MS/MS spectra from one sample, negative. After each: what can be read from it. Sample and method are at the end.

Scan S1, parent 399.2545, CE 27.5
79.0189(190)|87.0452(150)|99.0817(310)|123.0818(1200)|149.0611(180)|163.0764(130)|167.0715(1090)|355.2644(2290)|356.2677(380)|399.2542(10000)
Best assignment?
Likely formula C25H36O4 ([M-H]-, ion C25H35O4-). Confidence 0.99.
Fragment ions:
399.2542 C25H35O4- (precursor)
355.2644 C24H35O2- loss of CO2
167.0715 C9H11O3-
163.0764 C10H11O2-
149.0611 C9H9O2-
123.0818 C8H11O-
99.0817 C6H11O-
87.0452 C4H7O2-
79.0189 C5H3O-

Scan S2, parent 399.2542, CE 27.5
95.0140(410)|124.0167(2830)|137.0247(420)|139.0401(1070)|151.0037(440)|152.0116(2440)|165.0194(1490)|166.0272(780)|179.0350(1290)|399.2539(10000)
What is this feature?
Likely formula C25H36O4 ([M-H]-, ion C25H35O4-). Confidence 0.99.
Fragment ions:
399.2539 C25H35O4- (precursor)
179.0350 C9H7O4-
166.0272 C8H6O4-•
165.0194 C8H5O4-
152.0116 C7H4O4-•
139.0401 C7H7O3-
137.0247 C7H5O3-
124.0167 C6H4O3-•
95.0140 C5H3O2-
Possible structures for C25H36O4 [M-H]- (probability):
CCC=CCC=CCC=CCCCCCCCC(=O)c1c(O)cc(O)cc1OC (in silico) 0.18
CCC=CCC=CCC=CCCCCCCCC(=O)c1c(O)cc(OC)cc1O 0.15
other 0.67

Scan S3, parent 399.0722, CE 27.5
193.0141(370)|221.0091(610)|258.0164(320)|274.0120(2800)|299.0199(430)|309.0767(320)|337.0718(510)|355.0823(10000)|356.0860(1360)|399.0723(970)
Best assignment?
Likely formula C20H16O9 ([M-H]-, ion C20H15O9-). Confidence 0.99.
Fragment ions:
399.0723 C20H15O9- (precursor)
355.0823 C19H15O7- loss of CO2
337.0718 C19H13O6- loss of CH2O3

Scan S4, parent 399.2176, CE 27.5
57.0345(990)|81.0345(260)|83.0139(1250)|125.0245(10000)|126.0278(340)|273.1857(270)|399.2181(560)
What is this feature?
The ion is C24H31O5-. Confidence 0.99.
Fragment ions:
399.2181 C24H31O5- (precursor)
125.0245 C6H5O3-
83.0139 C4H3O2-
57.0345 C3H5O-

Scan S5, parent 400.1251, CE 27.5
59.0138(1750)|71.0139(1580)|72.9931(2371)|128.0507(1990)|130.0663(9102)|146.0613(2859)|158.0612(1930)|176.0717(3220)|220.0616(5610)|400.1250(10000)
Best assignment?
Likely formula C17H23NO10 ([M-H]-, ion C17H22NO10-). Confidence 0.91.
Fragment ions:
400.1250 C17H22NO10- (precursor)
220.0616 C11H10NO4-
176.0717 C10H10NO2-
158.0612 C10H8NO-
146.0613 C9H8NO-
130.0663 C9H8N-
128.0507 C9H6N-
72.9931 C2HO3-
71.0139 C3H3O2-
59.0138 C2H3O2-

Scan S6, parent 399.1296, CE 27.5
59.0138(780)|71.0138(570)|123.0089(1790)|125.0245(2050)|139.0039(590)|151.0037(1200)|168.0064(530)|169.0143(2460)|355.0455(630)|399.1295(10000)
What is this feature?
Likely formula C18H24O10 ([M-H]-, ion C18H23O10-). Confidence 0.99.
Fragment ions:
399.1295 C18H23O10- (precursor)
169.0143 C7H5O5-
168.0064 C7H4O5-•
125.0245 C6H5O3-
71.0138 C3H3O2-
59.0138 C2H3O2-
Possible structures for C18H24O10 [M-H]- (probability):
C=CC(C)(C)OC1OC(COC(=O)c2cc(O)c(O)c(O)c2)C(O)C(O)C1O 0.10
CC(C)=CCOC1OC(COC(=O)c2cc(O)c(O)c(O)c2)C(O)C(O)C1O (in silico) 0.04
other 0.86

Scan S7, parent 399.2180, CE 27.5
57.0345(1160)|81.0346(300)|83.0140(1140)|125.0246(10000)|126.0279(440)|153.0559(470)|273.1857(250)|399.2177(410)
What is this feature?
The ion is C24H31O5-. Confidence 0.99.
Fragment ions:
399.2177 C24H31O5- (precursor)
153.0559 C8H9O3-
125.0246 C6H5O3-
83.0140 C4H3O2-
57.0345 C3H5O-

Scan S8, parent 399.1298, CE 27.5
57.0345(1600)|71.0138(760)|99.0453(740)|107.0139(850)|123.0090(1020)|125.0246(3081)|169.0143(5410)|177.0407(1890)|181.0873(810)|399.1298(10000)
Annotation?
Likely formula C18H24O10 ([M-H]-, ion C18H23O10-). Confidence 0.96.
Fragment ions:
399.1298 C18H23O10- (precursor)
181.0873 C10H13O3-
177.0407 C6H9O6-
169.0143 C7H5O5-
125.0246 C6H5O3-
99.0453 C5H7O2-
71.0138 C3H3O2-
57.0345 C3H5O-
Possible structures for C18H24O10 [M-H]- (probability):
C=CC(C)(C)OC1OC(COC(=O)c2cc(O)c(O)c(O)c2)C(O)C(O)C1O 0.10
CC(C)=CCOC1OC(COC(=O)c2cc(O)c(O)c(O)c2)C(O)C(O)C1O (in silico) 0.04
other 0.86

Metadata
Source given for the study: Syzygium hancei
Mass spectrometer: Q Exactive
Project: Reference metabolome of Syzygium hancei, several tissues, redundant spectra removed
